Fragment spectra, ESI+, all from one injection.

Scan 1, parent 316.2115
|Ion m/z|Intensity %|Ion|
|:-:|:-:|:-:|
|316.2109|100|precursor|
|102.0909|75|C5H12NO+|
|123.1164|20|C9H15+|
|128.1067|4|C7H14NO+|
|184.1688|4|C11H22NO+|
|133.0490|2||
|115.0385|2||
|255.1581|1||
|62.0603|1||
|81.0698|1||
Interpretation: Ion C16H30NO5+, likely [M+H]+ of C16H29NO5; structure open. Class: Fatty Acyls. (p = 0.91). Elutes at 0.6 min.
Ranked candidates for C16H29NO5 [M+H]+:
6% COC(=O)CCC(=O)OCCN1C(C)(C)CC(O)CC1(C)C
3% CC1(C)CC(OC(=O)CCCC(=O)O)CC(C)(C)N1CCO (in silico)
3% COC(=O)CCC(=O)OC1CC(C)(C)N(CCO)C(C)(C)C1 (in silico)
88% other

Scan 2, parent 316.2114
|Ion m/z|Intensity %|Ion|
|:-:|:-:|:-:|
|316.2110|100|precursor|
|102.0909|73|C5H12NO+|
|123.1165|19|C9H15+|
|128.1067|3|C7H14NO+|
|184.1691|3|C11H22NO+|
|115.0386|2||
|133.0493|2||
|62.0604|1||
|255.1586|1||
|81.0695|1||
Interpretation: Ion C16H30NO5+, likely [M+H]+ of C16H29NO5; structure open. Class: Fatty Acyls. (p = 0.91). Elutes at 2.9 min.
Ranked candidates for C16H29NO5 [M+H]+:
9% COC(=O)CCC(=O)OCCN1C(C)(C)CC(O)CC1(C)C
3% CC1(C)CC(OC(=O)CCCC(=O)O)CC(C)(C)N1CCO (in silico)
3% COC(=O)CCC(=O)OC1CC(C)(C)N(CCO)C(C)(C)C1 (in silico)
85% other

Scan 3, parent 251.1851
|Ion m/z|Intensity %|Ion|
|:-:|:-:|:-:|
|59.0497|100|C3H7O+|
|117.0905|60|C6H13O2+|
|193.0835|27||
|59.0467|27||
|135.1012|8|C6H15O3+|
|175.1330|8|C9H19O3+ (C3H8O2 lost)|
|205.1209|8||
|233.1163|7||
|251.1841|7|precursor|
|234.2925|7||
|114.1430|5||
|101.0960|5|C6H13O+|
|129.0860|5||
|227.0742|5||
|80.9871|5||
|216.1751|5||
|89.9575|4||
|163.0260|4||
Interpretation: Ion C12H27O5+, likely [M+H]+ of C12H26O5; structure open. (p = 0.94). Elutes at 4.2 min.
Ranked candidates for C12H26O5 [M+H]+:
46% Tetrapropylene glycol, CC(O)COC(C)COC(C)COC(C)CO
9% CC(O)COC(C)COCC(C)OCC(C)O
5% CC(O)COCC(C)OC(C)COCC(C)O
40% other

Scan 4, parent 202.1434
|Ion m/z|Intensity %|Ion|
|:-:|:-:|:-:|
|170.1171|100|C9H16NO2+ (CH4O lost)|
|125.0958|24|C8H13O+ (C2H7NO2 lost)|
|153.0907|20|C9H13O2+ (CH7NO lost)|
|135.0797|15|C9H11O+ (CH9NO2 lost)|
|142.1219|15|C8H16NO+ (C2H4O2 lost)|
|107.0850|11|C8H11+ (C2H9NO3 lost)|
|97.1007|9|C7H13+|
|152.1062|5|C9H14NO+ (CH6O2 lost)|
|160.8049|3||
|149.8589|3||
|182.8347|3||
|168.1821|3||
|185.0201|3||
|162.1779|3||
|91.9110|3||
|171.1013|3||
|76.0629|3||
|172.2155|3||
Interpretation: Ion C10H20NO3+, likely [M+H]+ of C10H19NO3; structure open. (p = 0.96). Elutes at 4.9 min.
Ranked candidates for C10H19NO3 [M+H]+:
42% methyl 9-amino-9-oxononanoate, COC(=O)CCCCCCCC(N)=O
3% 10-amino-10-oxodecanoic acid, NC(=O)CCCCCCCCC(=O)O
3% 8-amino-3,6-dimethyl-8-oxooctanoic acid, CC(CCC(C)CC(=O)O)CC(N)=O
52% other

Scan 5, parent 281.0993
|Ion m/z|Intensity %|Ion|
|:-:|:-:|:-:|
|281.0988|100|precursor|
|221.0777|19|C10H14NaO4+ (C2H4O2 lost)|
|97.0644|5|C6H9O+|
|139.0744|4|C8H11O2+|
|157.0851|4|C8H13O3+|
|223.1294|3||
|79.0541|2|C6H7+|
|160.1759|2||
|107.0040|2||
|135.1738|2||
|235.1291|2||
|162.1122|2||
|107.0102|2|C4H4NaO2+|
|273.3228|2||
|229.1763|2||
|76.0587|2||
|238.7620|2||
|53.9230|2||
Interpretation: Composition C12H18NaO6+; not identified further. This ion alone may not settle the call. (p = 0.92). Elutes at 5.9 min.

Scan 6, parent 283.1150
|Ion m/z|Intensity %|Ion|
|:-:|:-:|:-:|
|283.1145|100|precursor|
|201.1116|53|C10H17O4+ (C2H3NaO2 lost)|
|102.0917|5||
|195.1148|5||
|257.0617|5||
|126.9160|5||
|238.9759|5||
|270.7546|5||
|278.1325|4||
|87.8949|4||
|238.9352|4||
|119.8820|4||
Interpretation: Composition C12H20NaO6+; not identified further. This ion alone may not settle the call. (p = 0.91). Elutes at 6.1 min.

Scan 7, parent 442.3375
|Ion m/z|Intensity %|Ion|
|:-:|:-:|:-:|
|117.0908|100|C6H13O2+|
|59.0498|49|C3H7O+|
|175.1319|26|C9H19O3+|
|59.0469|14||
|233.1750|12||
|184.7826|6||
|125.8858|6||
|192.0901|6||
|101.0952|5|C6H13O+|
|68.0126|5||
Interpretation: PPG (7), CC(O)COC(C)COC(C)COC(C)COC(C)COC(C)COC(C)CO or a close isomer (C21H44O8, [M+NH4]+). Class: Organooxygen compounds. (p = 0.90). Elutes at 6.5 min.
Ranked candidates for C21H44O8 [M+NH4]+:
50% PPG (7), CC(O)COC(C)COC(C)COC(C)COC(C)COC(C)COC(C)CO
6% CC(O)COCC(C)OCC(C)OCC(C)OCC(C)OCC(C)OCC(C)O
44% other

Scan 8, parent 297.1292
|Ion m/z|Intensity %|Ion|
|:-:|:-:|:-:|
|297.1302|100|precursor|
|237.1094|43|C11H18NaO4+ (C2H4O2 lost)|
|95.0852|30|C7H11+|
|155.1067|10|C9H15O2+|
|215.1270|8|C11H19O4+ (C2H3NaO2 lost)|
|177.0884|3|C9H14NaO2+|
|145.9160|2||
|169.9495|2||
|292.1673|2||
|149.9369|2||
|123.0802|2|C8H11O+|
|165.0306|2||
|71.1022|2||
Interpretation: Ion C13H22NaO6+, likely [M+Na]+ of C13H22O6; structure open. Class: Carboxylic acids and derivatives. (p = 0.99). Elutes at 7.0 min.
Ranked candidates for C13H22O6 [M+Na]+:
4% 4,7-diacetyloxyheptyl acetate, CC(=O)OCCCC(CCCOC(C)=O)OC(C)=O
4% 2,2-bis(acetyloxymethyl)pentyl acetate, CCCC(COC(C)=O)(COC(C)=O)COC(C)=O
4% (3,5-diacetyloxy-2,4-dimethylpentyl) acetate, CC(=O)OCC(C)C(OC(C)=O)C(C)COC(C)=O
3% CCCCC(OC(C)=O)C(COC(C)=O)OC(C)=O (in silico)
85% other

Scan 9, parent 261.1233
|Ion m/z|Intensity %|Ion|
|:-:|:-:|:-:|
|261.1236|100|precursor|
|189.1019|88|C11H13N2O+ (C3H4O2 lost)|
|217.1330|38|C13H17N2O+ (CO2 lost)|
|233.0913|7|C12H13N2O3+ (C2H4 lost)|
|188.0938|6||
|161.1070|4|C10H13N2+|
|189.1363|2||
|148.0750|2||
|152.8410|1||
|121.0716|1||
|79.9666|1||
|130.8639|1||
|136.0753|1||
|108.0441|1||
|125.8970|1||
|134.9153|1||
|195.0703|1||
|93.9865|1||
Interpretation: Ion C14H17N2O3+, likely [M+H]+ of C14H16N2O3; structure open. (p = 0.94). Elutes at 7.4 min.

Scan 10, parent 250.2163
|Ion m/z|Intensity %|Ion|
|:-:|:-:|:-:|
|250.2158|100|precursor|
|208.2054|90|C14H26N+ (C2H2O lost)|
|191.1790|25|C14H23+ (C2H5NO lost)|
|135.1166|17|C10H15+|
|138.0910|15|C8H12NO+|
|226.9228|13||
|209.1889|8|C14H25O+ (C2H3N lost)|
|152.1430|5|C10H18N+ (C6H10O lost)|
|194.1542|4|C12H20NO+ (C4H8 lost)|
|227.9241|3||
|107.0853|2||
|63.9413|2||
|55.9615|2||
|71.0350|2||
|242.2035|2||
|58.9205|2||
|118.0431|2||
Interpretation: Composition C16H28NO+; not identified further. (p = 0.99). Elutes at 8.3 min.

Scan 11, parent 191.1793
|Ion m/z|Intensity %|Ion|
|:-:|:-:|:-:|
|191.1790|100|precursor|
|135.1165|82|C10H15+ (C4H8 lost)|
|121.1009|17|C9H13+ (C5H10 lost)|
|149.1325|13|C11H17+ (C3H6 lost)|
|167.9767|12||
|107.0851|7|C8H11+ (C6H12 lost)|
|83.0851|6|C6H11+|
|139.9810|6||
|109.1005|6|C8H13+ (C6H10 lost)|
|167.9504|3||
|123.1167|3||
|179.1226|2||
|101.9316|2||
|77.0331|2||
|95.0848|2||
|101.0673|2||
|52.9994|2||
Interpretation: Composition C14H23+; not identified further. (p = 1.00). Elutes at 8.6 min.
Ranked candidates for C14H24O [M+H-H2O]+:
8% CC(C)=CC1(O)C2(C)CCC(C2)C1(C)C
4% 2-methyl-4-(2,6,6-trimethylcyclohexen-1-yl)but-3-en-2-ol, CC1=C(C=CC(C)(C)O)C(C)(C)CCC1
3% 1,2,3,3,5,6-hexamethylbicyclo[2.2.2]oct-5-en-2-ol, CC1=C(C)C2(C)CCC1C(C)(C)C2(C)O
85% other

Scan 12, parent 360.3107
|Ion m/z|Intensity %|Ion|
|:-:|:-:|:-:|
|135.1166|100|C10H15+|
|191.1786|33|C14H23+|
|153.1272|30|C10H17O+|
|109.1007|18|C8H13+|
|121.1009|18|C9H13+|
|95.0853|17|C7H11+|
|209.1892|16||
|149.1320|15|C11H17+|
|107.0854|10|C8H11+|
|83.0852|10|C6H11+|
|90.8855|7||
|125.0954|5|C8H13O+|
|115.8435|4||
Interpretation: Tentative composition C20H42NO4+. (p = 0.58). Elutes at 8.6 min.

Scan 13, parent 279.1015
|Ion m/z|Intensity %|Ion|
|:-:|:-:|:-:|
|223.0750|100|C15H11O2+ (C3H4O lost)|
|251.0699|34|C16H11O3+ (C2H4 lost)|
|195.0801|21|C14H11O+ (C4H4O2 lost)|
|233.0594|12|C16H9O2+ (C2H6O lost)|
|167.0853|9|C13H11+|
|179.0851|4|C14H11+|
|137.0959|3||
|261.2220|2||
|269.0798|1||
|251.1076|1||
|205.0654|1||
|193.1597|1||
Interpretation: Composition C18H15O3+; not identified further. (p = 1.00). Elutes at 9.3 min.

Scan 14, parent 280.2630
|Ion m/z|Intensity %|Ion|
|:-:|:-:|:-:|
|280.2625|100|precursor|
|263.2361|98|C18H31O+ (NH3 lost)|
|245.2256|81|C18H29+ (H2O + NH3 lost)|
|95.0850|17|C7H11+|
|109.1006|16|C8H13+|
|123.1163|15|C9H15+|
|149.1318|12|C11H17+|
|165.1632|11|C12H21+|
|81.0693|11|C6H9+|
|135.1161|11|C10H15+|
|161.1319|11||
|97.1006|11|C7H13+|
|83.0851|11|C6H11+|
|179.1789|10|C13H23+|
|137.1319|10|C10H17+|
|163.1478|10|C12H19+|
|147.1162|10|C11H15+|
|133.1005|9|C10H13+|
Interpretation: Composition C18H34NO+; not identified further. (p = 1.00). Elutes at 10.2 min.

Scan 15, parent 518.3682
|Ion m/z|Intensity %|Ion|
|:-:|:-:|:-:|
|159.0647|100|C7H11O4+|
|381.2986|63|C23H41O4+|
|518.3698|24|precursor|
|265.2529|10||
|87.0442|4|C4H7O2+|
|117.0548|3||
|247.2426|3||
|109.1011|2||
|111.1163|2||
|89.0596|2||
|73.0288|2||
|95.0855|2||
|353.9485|1||
|316.6670|1||
|61.9768|1||
|410.9446|1||
|121.1004|1||
|203.8375|1||
Interpretation: Ion C27H52NO8+, likely [M+NH4]+ of C27H48O8; structure open. (p = 0.98). Elutes at 10.9 min.
Ranked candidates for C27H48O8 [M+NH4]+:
45% 2,3-diacetyloxypropyl 12-acetyloxyoctadecanoate, CCCCCCC(CCCCCCCCCCC(=O)OCC(COC(C)=O)OC(C)=O)OC(C)=O
7% 1,3-diacetyloxypropan-2-yl 12-acetyloxyoctadecanoate, CCCCCCC(CCCCCCCCCCC(=O)OC(COC(C)=O)COC(C)=O)OC(C)=O
6% CCCCCCCC(CCCCCCCCCC(=O)OCC(COC(C)=O)OC(C)=O)OC(C)=O
4% 2,3-diacetyloxypropyl 9-acetyloxyoctadecanoate, CCCCCCCCCC(CCCCCCCC(=O)OCC(COC(C)=O)OC(C)=O)OC(C)=O
3% 1,3-diacetyloxypropan-2-yl 10-acetyloxyoctadecanoate, CCCCCCCCC(CCCCCCCCC(=O)OC(COC(C)=O)COC(C)=O)OC(C)=O
35% other

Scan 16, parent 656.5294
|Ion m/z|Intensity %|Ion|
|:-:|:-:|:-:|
|89.0593|100||
|133.0856|80||
|177.1119|21||
|85.1008|19|C6H13+|
|71.0859|15|C5H11+|
|97.1009|10|C7H13+|
|117.0909|8|C6H13O2+|
|87.0439|8|C4H7O2+|
|467.3725|7||
|107.0702|7|C4H11O3+|
|57.0705|6|C4H9+|
|383.2417|5||
|130.0857|5||
|111.1166|5|C8H15+|
|73.0650|5|C4H9O+|
|109.1010|5|C8H13+|
|69.0450|5||
|83.0857|5|C6H11+|
Interpretation: Ion C34H74NO10+, likely [M+NH4]+ of C34H70O10; structure open. Class: Organooxygen compounds. (p = 0.95). Elutes at 11.1 min.
Ranked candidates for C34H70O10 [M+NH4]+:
57% CCCCCCCCCCCCCCCCOCCOCCOCCOCCOCCOCCOCCOCCOCCO
43% other

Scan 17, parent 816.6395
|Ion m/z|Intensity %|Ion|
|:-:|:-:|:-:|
|89.0593|100|C4H9O2+|
|133.0856|86|C6H13O3+|
|177.1118|23|C8H17O4+|
|85.1009|15|C6H13+|
|117.0907|11|C6H13O2+|
|87.0438|11|C4H7O2+|
|97.1008|10|C7H13+|
|83.0851|6|C6H11+|
|111.1162|6|C8H15+|
|107.0692|5|C4H11O3+|
|131.0695|5|C6H11O3+|
|175.0952|3||
|130.0856|3||
|113.1325|3||
|146.8554|2||
|266.8397|2||
|453.1932|2||
|111.9704|2||
Interpretation: Ion C42H90NO13+, likely [M+NH4]+ of C42H86O13; structure open. (p = 0.96). Elutes at 11.6 min.
Ranked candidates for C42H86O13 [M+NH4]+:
48% CCCCCCCCCCCCCCCCCCOCCOCCOCCOCCOCCOCCOCCOCCOCCOCCOCCOCCO
3% CCCCCCCCC(CCCCCCCC)COCCOCCOCCOCCOCCOCCOCCOCCOCCOCCOCCOCCO
49% other

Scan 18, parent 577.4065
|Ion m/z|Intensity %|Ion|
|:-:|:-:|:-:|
|577.4075|100|precursor|
|405.2233|69|C21H34NaO6+|
|195.0985|63|C9H16NaO3+|
|489.3532|50|C28H50NaO5+ (C4H8O2 lost)|
|383.3138|42|C23H43O4+|
|321.1656|41|C16H26NaO5+|
|467.3704|20||
|405.2942|17||
|447.3075|15|C25H44NaO5+|
|383.2439|12||
|173.1170|11|C9H17O3+|
|299.1856|10||
|425.3260|7||
|109.1012|7|C8H13+|
|155.1064|6|C9H15O2+|
|321.1328|4||
|163.8008|3||
|75.0039|3||
Interpretation: Ion C32H58NaO7+, likely [M+Na]+ of C32H58O7; structure open. Class: Glycerolipids. (p = 0.97). Elutes at 11.8 min.

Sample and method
Acquired on: LTQ Orbitrap Elite
Study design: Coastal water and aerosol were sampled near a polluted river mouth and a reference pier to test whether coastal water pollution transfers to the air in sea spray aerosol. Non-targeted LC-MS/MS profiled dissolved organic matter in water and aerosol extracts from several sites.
Run details: method: LC-MS/MS positive mode, LTQ Orbitrap Elite; run type: blank
Title: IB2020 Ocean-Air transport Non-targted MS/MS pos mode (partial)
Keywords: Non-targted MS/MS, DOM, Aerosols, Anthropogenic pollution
